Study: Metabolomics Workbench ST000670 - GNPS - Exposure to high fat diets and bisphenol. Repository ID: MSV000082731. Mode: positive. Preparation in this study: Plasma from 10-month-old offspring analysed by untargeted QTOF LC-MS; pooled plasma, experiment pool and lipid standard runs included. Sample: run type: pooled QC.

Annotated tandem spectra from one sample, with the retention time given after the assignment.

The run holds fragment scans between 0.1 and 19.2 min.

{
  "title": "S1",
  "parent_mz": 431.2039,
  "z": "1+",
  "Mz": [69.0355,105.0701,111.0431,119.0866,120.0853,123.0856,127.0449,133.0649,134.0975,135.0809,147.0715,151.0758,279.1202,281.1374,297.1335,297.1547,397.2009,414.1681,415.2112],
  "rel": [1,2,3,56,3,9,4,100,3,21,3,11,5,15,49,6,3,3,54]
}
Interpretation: Ion C24H31O7+, likely [M+H]+ of C24H30O7; structure open. Elutes at 0.58 min.
Peaks:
  297.1335: C15H21O6+
  281.1374: C15H21O5+
  151.0758: C9H11O2+
  135.0809: C9H11O+
  133.0649: C9H9O+
  119.0866: C9H11+

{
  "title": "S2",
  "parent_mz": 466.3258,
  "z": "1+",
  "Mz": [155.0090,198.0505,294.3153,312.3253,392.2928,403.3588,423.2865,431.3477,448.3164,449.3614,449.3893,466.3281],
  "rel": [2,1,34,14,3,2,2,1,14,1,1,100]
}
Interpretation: Ion formula C23H49NO6P+; adduct and structure open. Likely class: Glycerophospholipids. Elutes at 2.92 min.
Peaks:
  466.3281: C23H49NO6P+ (precursor)
  448.3164: C23H47NO5P+
  423.2865: C21H44O6P+
  392.2928: C20H43NO4P+
  312.3253: C20H42NO+
  294.3153: C20H40N+

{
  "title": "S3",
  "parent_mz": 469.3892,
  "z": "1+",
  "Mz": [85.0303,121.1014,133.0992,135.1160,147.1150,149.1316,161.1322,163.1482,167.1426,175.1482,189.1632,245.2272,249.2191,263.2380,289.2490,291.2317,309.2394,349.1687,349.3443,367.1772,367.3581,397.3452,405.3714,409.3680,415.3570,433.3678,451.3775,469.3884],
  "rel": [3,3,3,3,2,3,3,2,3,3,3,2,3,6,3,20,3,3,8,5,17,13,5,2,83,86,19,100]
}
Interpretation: Ion formula C28H53O5+; adduct and structure open. Elutes at 1.47 min.
Peaks:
  469.3884: C28H53O5+ (precursor)
  451.3775: C28H51O4+
  433.3678: C28H49O3+
  415.3570: C28H47O2+
  405.3714: C27H49O2+
  397.3452: C28H45O+
  367.3581: C24H47O2+
  263.2380: C18H31O+

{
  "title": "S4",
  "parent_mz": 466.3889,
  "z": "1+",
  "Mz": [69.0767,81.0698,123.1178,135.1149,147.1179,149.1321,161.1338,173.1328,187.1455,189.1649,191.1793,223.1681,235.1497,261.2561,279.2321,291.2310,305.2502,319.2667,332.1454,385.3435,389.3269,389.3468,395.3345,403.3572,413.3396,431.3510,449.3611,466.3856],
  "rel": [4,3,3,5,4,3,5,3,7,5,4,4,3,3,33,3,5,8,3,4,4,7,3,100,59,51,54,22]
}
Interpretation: Ion formula C28H52NO4+; adduct and structure open. Elutes at 1.97 min.
Peaks:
  466.3856: C28H52NO4+ (precursor)
  449.3611: C28H49O4+
  431.3510: C28H47O3+
  413.3396: C28H45O2+
  403.3572: C27H47O2+
  279.2321: C18H31O2+
  189.1649: C14H21+
  147.1179: C11H15+

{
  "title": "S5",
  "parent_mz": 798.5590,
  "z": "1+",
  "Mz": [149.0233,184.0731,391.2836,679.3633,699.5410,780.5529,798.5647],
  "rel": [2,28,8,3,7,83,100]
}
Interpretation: Ion C44H81NO9P+, likely [M+H]+ of C44H80NO9P; structure open. Likely class: Glycerophospholipids. Elutes at 4.99 min.
Peaks:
  798.5647: C44H81NO9P+ (precursor)
  780.5529: C44H79NO8P+
  391.2836: C24H39O4+
  184.0731: C5H15NO4P+

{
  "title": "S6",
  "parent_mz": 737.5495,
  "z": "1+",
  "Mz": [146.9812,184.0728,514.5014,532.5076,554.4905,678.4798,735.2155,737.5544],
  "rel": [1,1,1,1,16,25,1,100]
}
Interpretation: Ion C40H79N2NaO6P+, likely [M+Na]+ of C40H79N2O6P; structure open. Elutes at 5.77 min.
Peaks:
  737.5544: C40H79N2NaO6P+ (precursor)
  678.4798: C37H70NNaO6P+

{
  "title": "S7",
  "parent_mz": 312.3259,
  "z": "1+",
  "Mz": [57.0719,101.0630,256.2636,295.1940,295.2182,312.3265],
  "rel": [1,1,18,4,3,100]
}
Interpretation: Ion C20H42NO+, likely [M+H]+ of C20H41NO; structure open. Elutes at 3.76 min.
Peaks:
  312.3265: C20H42NO+ (precursor)
  256.2636: C16H34NO+

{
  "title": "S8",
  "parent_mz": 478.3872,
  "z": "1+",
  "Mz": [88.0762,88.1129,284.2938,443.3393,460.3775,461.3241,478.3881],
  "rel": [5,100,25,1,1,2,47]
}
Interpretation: Best ion formula, uncertain: C29H52NO4+. Elutes at 3.45 min.
Peaks:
  478.3881: C29H52NO4+ (precursor)
  284.2938: C18H38NO+
  88.1129: C5H14N+
  88.0762: C4H10NO+

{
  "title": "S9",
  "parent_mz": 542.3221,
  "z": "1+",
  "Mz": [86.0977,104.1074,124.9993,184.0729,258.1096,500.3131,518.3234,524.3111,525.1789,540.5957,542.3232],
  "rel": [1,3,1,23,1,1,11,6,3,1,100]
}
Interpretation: Lipid: LPC 20:5 (C28H48NO7P, [M+H]+). Elutes at 1.08 min.
Peaks:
  542.3232: C28H49NO7P+ (precursor)
  524.3111: C28H47NO6P+
  500.3131: C26H47NO6P+
  184.0729: C5H15NO4P+
  124.9993: C2H6O4P+
  104.1074: C5H14NO+

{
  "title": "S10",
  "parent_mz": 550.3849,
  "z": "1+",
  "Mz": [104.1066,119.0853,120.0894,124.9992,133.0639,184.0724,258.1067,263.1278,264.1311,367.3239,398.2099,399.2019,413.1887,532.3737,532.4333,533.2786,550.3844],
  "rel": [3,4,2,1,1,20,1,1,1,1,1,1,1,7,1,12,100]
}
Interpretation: Lipid: LPC 20:1 (C28H56NO7P, [M+H]+). Elutes at 2.62 min.
Peaks:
  550.3844: C28H57NO7P+ (precursor)
  532.3737: C28H55NO6P+
  263.1278: C15H19O4+
  184.0724: C5H15NO4P+
  133.0639: C9H9O+
  119.0853: C9H11+
  104.1066: C5H14NO+

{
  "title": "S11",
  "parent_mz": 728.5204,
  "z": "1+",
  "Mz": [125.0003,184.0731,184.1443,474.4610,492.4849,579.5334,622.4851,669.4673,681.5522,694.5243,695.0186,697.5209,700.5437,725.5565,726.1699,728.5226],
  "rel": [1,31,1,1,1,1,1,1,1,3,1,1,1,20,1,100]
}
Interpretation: Fragments are those of a phosphatidylcholine. Mass fits PC 32:3, C40H74NO8P, as [M+H]+. Only the total of carbons and double bonds is known. Elutes at 5.19 min.
Peaks:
  728.5226: C40H75NO8P+ (precursor)
  184.0731: C5H15NO4P+

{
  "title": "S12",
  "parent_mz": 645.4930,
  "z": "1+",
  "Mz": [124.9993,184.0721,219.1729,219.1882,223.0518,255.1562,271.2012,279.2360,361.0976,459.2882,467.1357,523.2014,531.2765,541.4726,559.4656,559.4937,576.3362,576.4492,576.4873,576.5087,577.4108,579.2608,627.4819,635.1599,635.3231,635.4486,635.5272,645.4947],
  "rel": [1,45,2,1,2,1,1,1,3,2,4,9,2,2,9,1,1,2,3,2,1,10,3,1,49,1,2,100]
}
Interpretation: SM 30:2;O2, C35H69N2O6P, [M+H]+; sphingomyelin by its class-specific fragments. Elutes at 3.77 min.

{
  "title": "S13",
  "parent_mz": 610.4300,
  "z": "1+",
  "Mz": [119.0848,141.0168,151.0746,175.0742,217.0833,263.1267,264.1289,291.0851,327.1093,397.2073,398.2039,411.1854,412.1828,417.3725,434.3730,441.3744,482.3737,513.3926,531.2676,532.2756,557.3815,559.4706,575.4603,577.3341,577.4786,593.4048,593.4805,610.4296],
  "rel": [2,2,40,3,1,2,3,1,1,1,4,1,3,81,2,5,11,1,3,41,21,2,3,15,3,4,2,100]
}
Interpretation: Ion C34H60NO8+, likely [M+NH4]+ of C34H56O8; structure open. Elutes at 3.02 min.
Chance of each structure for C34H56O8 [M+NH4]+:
  19% Cc1c(OC2OC(C(=O)O)C(O)C(O)C2O)cc2c(c1C)OC(C)(CCCC(C)CCCC(C)CCCC(C)C)CC2 (in silico)
  81% not listed
Peaks:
  610.4296: C34H60NO8+ (precursor)
  593.4048: C34H57O8+
  557.3815: C34H53O6+
  482.3737: C32H50O3+•
  441.3744: C30H49O2+
  417.3725: C28H49O2+
  151.0746: C9H11O2+

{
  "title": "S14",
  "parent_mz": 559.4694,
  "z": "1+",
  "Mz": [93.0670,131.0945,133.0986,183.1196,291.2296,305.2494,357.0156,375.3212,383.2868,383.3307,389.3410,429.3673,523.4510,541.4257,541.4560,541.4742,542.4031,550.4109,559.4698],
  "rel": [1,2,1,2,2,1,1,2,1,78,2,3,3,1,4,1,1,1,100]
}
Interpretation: Ion formula C36H63O4+; adduct and structure open. Another ion of the same compound would help confirm this. Elutes at 3.99 min.
Peaks:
  559.4698: C36H63O4+ (precursor)
  523.4510: C36H59O2+
  383.3307: C27H43O+

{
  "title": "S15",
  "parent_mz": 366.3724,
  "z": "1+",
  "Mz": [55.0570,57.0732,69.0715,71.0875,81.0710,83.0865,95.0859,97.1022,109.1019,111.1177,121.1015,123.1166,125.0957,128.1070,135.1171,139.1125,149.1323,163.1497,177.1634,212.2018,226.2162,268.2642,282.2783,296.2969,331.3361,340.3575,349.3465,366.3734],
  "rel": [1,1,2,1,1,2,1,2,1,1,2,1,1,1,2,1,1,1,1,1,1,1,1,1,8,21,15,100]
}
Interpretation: Ion formula C24H48NO+; adduct and structure open. Elutes at 5.44 min.
Peaks:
  366.3734: C24H48NO+ (precursor)
  349.3465: C24H45O+
  340.3575: C22H46NO+
  331.3361: C24H43+
  296.2969: C19H38NO+
  282.2783: C18H36NO+
  268.2642: C17H34NO+
  226.2162: C14H28NO+
  212.2018: C13H26NO+
  177.1634: C13H21+
  149.1323: C11H17+
  139.1125: C9H15O+
  135.1171: C10H15+
  128.1070: C7H14NO+
  125.0957: C8H13O+
  123.1166: C9H15+
  121.1015: C9H13+
  111.1177: C8H15+
  109.1019: C8H13+
  97.1022: C7H13+
  95.0859: C7H11+
  83.0865: C6H11+
  81.0710: C6H9+
